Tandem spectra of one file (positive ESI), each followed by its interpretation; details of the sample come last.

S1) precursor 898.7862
small, below 15%: 45.045; 67.054; 81.069; 109.101 [C8H13+]; 245.223; 261.220; 263.239; 265.253; 301.249; 339.277; 553.510; 600.508; 603.521; 617.508; 634.374; 863.755; 882.765
large, above 15% of base peak: 599.502 [C39H67O4+]; 601.517 [C39H69O4+]; 602.521; 881.757 [C57H101O6+ (loss of NH3)]; 898.781 [C57H104NO6+ precursor]
Interpretation: Level 3: TG 54:5 | C57H100O6 | [M+NH4]+.

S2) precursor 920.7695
small, below 15%: 69.071; 93.069; 119.085; 125.097 [C8H13O+]; 177.164; 187.147; 245.227 [C18H29+]; 269.226 [C20H29+]; 597.484; 601.511; 624.505; 649.510; 885.729; 904.742
large, above 15% of base peak: 203.178; 287.238 [C20H31O+]; 337.274 [C21H37O3+]; 599.503 [C39H67O4+]; 600.505; 623.502 [C41H67O4+]; 903.741 [C59H99O6+ (loss of NH3)]; 920.764 [C59H102NO6+ precursor]
Interpretation: Level 3: TG 56:8 | C59H98O6 | [M+NH4]+.

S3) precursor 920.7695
small, below 15%: 95.085 [C7H11+]; 105.070 [C8H9+]; 177.159; 203.179 [C15H23+]; 245.220; 259.203; 285.222 [C20H29O+]; 547.465; 548.475; 601.524; 624.496 [C40H66NO4+]; 625.513; 649.521 [C43H69O4+]; 904.748
large, above 15% of base peak: 269.225 [C20H29+]; 287.237 [C20H31O+]; 337.272 [C21H37O3+]; 599.502 [C39H67O4+]; 600.503; 623.501 [C41H67O4+]; 903.742 [C59H99O6+ (loss of NH3)]; 920.768 [C59H102NO6+ precursor]
Interpretation: Level 3: TG 56:8 | C59H98O6 | [M+NH4]+.

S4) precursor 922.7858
small, below 15%: 95.086 [C7H11+]; 109.101 [C8H13+]; 123.118; 199.146; 263.236 [C18H31O+]; 269.226 [C20H29+]; 295.245; 313.253 [C22H33O+]; 337.271; 339.288 [C21H39O3+]; 626.523; 906.761
large, above 15% of base peak: 203.179 [C15H23+]; 287.236 [C20H31O+]; 575.502 [C37H67O4+]; 601.518 [C39H69O4+]; 602.520; 623.504 [C41H67O4+]; 625.519 [C41H69O4+]; 649.515; 905.757 [C59H101O6+ (loss of NH3)]; 922.782 [C59H104NO6+ precursor]
Interpretation: [M+NH4]+ of TG 56:7, C59H100O6 (rule-based lipid annotation).

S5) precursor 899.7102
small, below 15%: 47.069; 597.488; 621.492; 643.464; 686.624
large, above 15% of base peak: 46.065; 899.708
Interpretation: Unassigned.

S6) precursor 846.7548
small, below 15%: 55.055; 69.069; 81.069; 85.100; 107.084; 111.078; 135.115; 237.220; 548.477; 549.489 [C35H65O4+]; 550.480; 573.480; 593.209; 601.517; 603.538; 829.725; 846.752 [C53H100NO6+ precursor]
large, above 15% of base peak: 547.470 [C35H63O4+]; 575.502 [C37H67O4+]; 576.506
Interpretation: Lipid: TG 50:3 (C53H96O6, [M+NH4]+).

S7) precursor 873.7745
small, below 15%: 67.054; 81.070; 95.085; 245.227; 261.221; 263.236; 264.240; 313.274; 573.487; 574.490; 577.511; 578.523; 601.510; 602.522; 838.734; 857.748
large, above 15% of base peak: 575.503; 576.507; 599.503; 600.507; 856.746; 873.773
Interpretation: Unknown.

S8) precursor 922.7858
small, below 15%: 81.069 [C6H9+]; 109.101 [C8H13+]; 173.132 [C13H17+]; 201.162; 203.180 [C15H23+]; 269.223; 295.243; 576.505; 599.501 [C39H67O4+]; 602.524; 677.975; 876.709; 906.764
large, above 15% of base peak: 287.237 [C20H31O+]; 313.255; 575.503 [C37H67O4+]; 601.519 [C39H69O4+]; 623.507; 625.518 [C41H69O4+]; 649.518 [C43H69O4+]; 905.759 [C59H101O6+ (loss of NH3)]; 922.783 [C59H104NO6+ precursor]
Interpretation: [M+NH4]+ of TG 56:7, C59H100O6 (rule-based lipid annotation).

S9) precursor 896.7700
small, below 15%: 67.055; 69.070; 81.071; 93.069; 95.085 [C7H11+]; 109.099; 119.086; 133.101; 137.131; 161.133; 245.224; 261.223; 263.234; 337.273; 597.489; 601.516; 861.732; 880.745
large, above 15% of base peak: 599.502 [C39H67O4+]; 600.503; 879.739 [C57H99O6+ (loss of NH3)]; 896.767 [C57H102NO6+ precursor]
Interpretation: Level 3: TG 54:6 | C57H98O6 | [M+NH4]+.

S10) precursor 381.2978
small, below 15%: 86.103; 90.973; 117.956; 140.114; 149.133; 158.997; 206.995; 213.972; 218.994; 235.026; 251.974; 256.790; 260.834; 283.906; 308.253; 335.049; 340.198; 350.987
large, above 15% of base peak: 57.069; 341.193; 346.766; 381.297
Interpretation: Unknown.

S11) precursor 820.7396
small, below 15%: 69.070; 83.084; 95.085 [C7H11+]; 109.101; 135.116; 153.125; 237.218; 265.255; 523.468; 548.472; 550.490; 576.501; 577.518; 603.533 [C39H71O4+]; 604.541; 803.701
large, above 15% of base peak: 521.456 [C33H61O4+]; 522.460; 547.472 [C35H63O4+]; 549.488 [C35H65O4+]; 575.503 [C37H67O4+]; 820.736 [C51H98NO6+ precursor]
Interpretation: triacylglycerol; TG 48:2; C51H94O6; [M+NH4]+.

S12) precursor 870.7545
small, below 15%: 81.070 [C6H9+]; 95.086; 237.221; 261.222 [C18H29O+]; 263.236 [C18H31O+]; 311.257 [C19H35O3+]; 317.246; 337.273 [C21H37O3+]; 339.288; 572.476; 576.507; 600.505; 601.518 [C39H69O4+]; 835.712; 854.730
large, above 15% of base peak: 571.472 [C37H63O4+]; 573.487 [C37H65O4+]; 574.491; 575.503 [C37H67O4+]; 599.502 [C39H67O4+]; 853.726 [C55H97O6+ (loss of NH3)]; 870.754 [C55H100NO6+ precursor]
Interpretation: [M+NH4]+ of TG 52:5, C55H96O6 (rule-based lipid annotation).

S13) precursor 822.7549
small, below 15%: 57.070; 83.086; 85.065; 85.099; 111.118; 264.905; 265.254; 313.277; 523.828; 524.472; 551.505 [C35H67O4+]; 552.495; 578.526; 578.696; 677.673; 714.688; 791.076
large, above 15% of base peak: 523.470 [C33H63O4+]; 549.488 [C35H65O4+]; 550.493; 577.518 [C37H69O4+]; 822.752 [C51H100NO6+ precursor]
Interpretation: Level 3: TG 48:1 | C51H96O6 | [M+NH4]+.

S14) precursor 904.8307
small, below 15%: 64.976; 76.075; 81.071; 83.086; 123.115; 149.130; 282.280; 323.285; 372.835; 578.044; 604.532; 606.554; 607.555; 631.563 [C41H75O4+]; 632.554; 633.491; 877.806; 887.801
large, above 15% of base peak: 577.520 [C37H69O4+]; 603.534 [C39H71O4+]; 605.548 [C39H73O4+]; 904.832 [C57H110NO6+ precursor]
Interpretation: [M+NH4]+ of TG 54:2, C57H106O6 (rule-based lipid annotation).

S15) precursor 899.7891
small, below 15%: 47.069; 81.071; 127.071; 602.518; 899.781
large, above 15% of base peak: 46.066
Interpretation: No confident match or formula.

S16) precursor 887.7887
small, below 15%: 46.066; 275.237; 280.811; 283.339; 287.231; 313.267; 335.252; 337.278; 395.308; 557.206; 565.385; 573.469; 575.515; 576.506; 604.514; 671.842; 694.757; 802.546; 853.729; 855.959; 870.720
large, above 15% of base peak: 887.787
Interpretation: No annotation.

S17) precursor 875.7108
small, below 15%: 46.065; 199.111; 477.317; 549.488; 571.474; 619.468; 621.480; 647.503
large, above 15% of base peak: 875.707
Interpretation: Unknown.

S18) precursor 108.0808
small, below 15%: 40.031; 42.034 [C2H4N+ (loss of C5H6)]; 53.039 [C4H5+ (loss of C3H5N)]; 61.928; 65.069; 66.047; 80.049 [C5H6N+ (loss of C2H4)]; 81.057; 91.052; 92.048 [C6H6N+ (loss of CH4)]
large, above 15% of base peak: 41.039 [C3H5+ (loss of C4H5N)]; 65.039 [C5H5+ (loss of C2H5N)]; 67.054 [C5H7+ (loss of C2H3N)]; 108.081 [C7H10N+ precursor]
Interpretation: The ion is C7H10N+. Likely class: Pyridines and derivatives. (p = 1.00).

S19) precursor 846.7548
small, below 15%: 81.070; 95.086; 109.099; 123.115; 237.219; 263.233; 265.247; 550.485; 573.488 [C37H65O4+]; 574.485; 576.507; 602.519; 603.533 [C39H71O4+]; 604.537; 829.728; 830.734
large, above 15% of base peak: 547.470 [C35H63O4+]; 548.473; 549.486 [C35H65O4+]; 575.501 [C37H67O4+]; 601.517 [C39H69O4+]; 846.752 [C53H100NO6+ precursor]
Interpretation: Lipid: TG 50:3 (C53H96O6, [M+NH4]+).

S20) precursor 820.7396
small, below 15%: 57.069; 81.071; 83.085; 109.101; 121.101; 237.218; 265.251; 339.287; 522.458; 548.472; 550.491; 576.505; 577.518 [C37H69O4+]; 578.525; 604.534; 803.711
large, above 15% of base peak: 521.456 [C33H61O4+]; 547.470 [C35H63O4+]; 549.487 [C35H65O4+]; 575.503 [C37H67O4+]; 603.533 [C39H71O4+]; 820.736 [C51H98NO6+ precursor]
Interpretation: Lipid: TG 48:2 (C51H94O6, [M+NH4]+).

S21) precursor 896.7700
small, below 15%: 81.069; 95.085; 109.100; 245.227; 261.221; 263.237 [C18H31O+]; 337.271; 597.485; 601.517; 861.730; 880.742
large, above 15% of base peak: 599.502 [C39H67O4+]; 600.506; 879.742 [C57H99O6+ (loss of NH3)]; 896.768 [C57H102NO6+ precursor]
Interpretation: [M+NH4]+ of TG 54:6, C57H98O6 (rule-based lipid annotation).

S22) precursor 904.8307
small, below 15%: 57.071; 74.098; 79.035; 81.071; 83.086; 85.099; 95.087; 109.103; 111.117; 265.252; 321.276; 341.301; 549.492; 577.518 [C37H69O4+]; 604.536; 606.557; 631.568 [C41H75O4+]; 887.798; 888.818
large, above 15% of base peak: 603.535 [C39H71O4+]; 605.549 [C39H73O4+]; 904.829 [C57H110NO6+ precursor]
Interpretation: [M+NH4]+ of TG 54:2, C57H106O6 (rule-based lipid annotation). Sum composition; the individual chains are not resolved.

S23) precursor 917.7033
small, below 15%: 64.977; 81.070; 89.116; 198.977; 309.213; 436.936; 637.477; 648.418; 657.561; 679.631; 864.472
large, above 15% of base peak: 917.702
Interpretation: Not annotated.

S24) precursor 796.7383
small, below 15%: 57.071; 71.085; 95.086; 134.118; 151.145; 239.240; 357.096; 495.437; 523.606; 538.485; 552.507; 579.530; 796.737 [C49H98NO6+ precursor]
large, above 15% of base peak: 523.471 [C33H63O4+]; 524.474; 551.502 [C35H67O4+]
Interpretation: Level 3: TG 46:0 | C49H94O6 | [M+NH4]+.

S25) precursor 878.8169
small, below 15%: 69.069; 81.068; 95.084; 112.085; 121.100; 239.235; 258.228; 265.250; 341.299; 549.483; 551.494; 577.633; 578.521; 579.619; 605.467; 606.556; 861.785
large, above 15% of base peak: 577.517 [C37H69O4+]; 579.534 [C37H71O4+]; 580.536; 605.549 [C39H73O4+]; 878.817 [C55H108NO6+ precursor]
Interpretation: Level 3: TG 52:1 | C55H104O6 | [M+NH4]+. Sum composition; the individual chains are not resolved.

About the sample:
Organism or sample type: Homo sapiens
Mass spectrometer: 6545 Q-TOF LC/MS
Dose: 15 uL injection
Data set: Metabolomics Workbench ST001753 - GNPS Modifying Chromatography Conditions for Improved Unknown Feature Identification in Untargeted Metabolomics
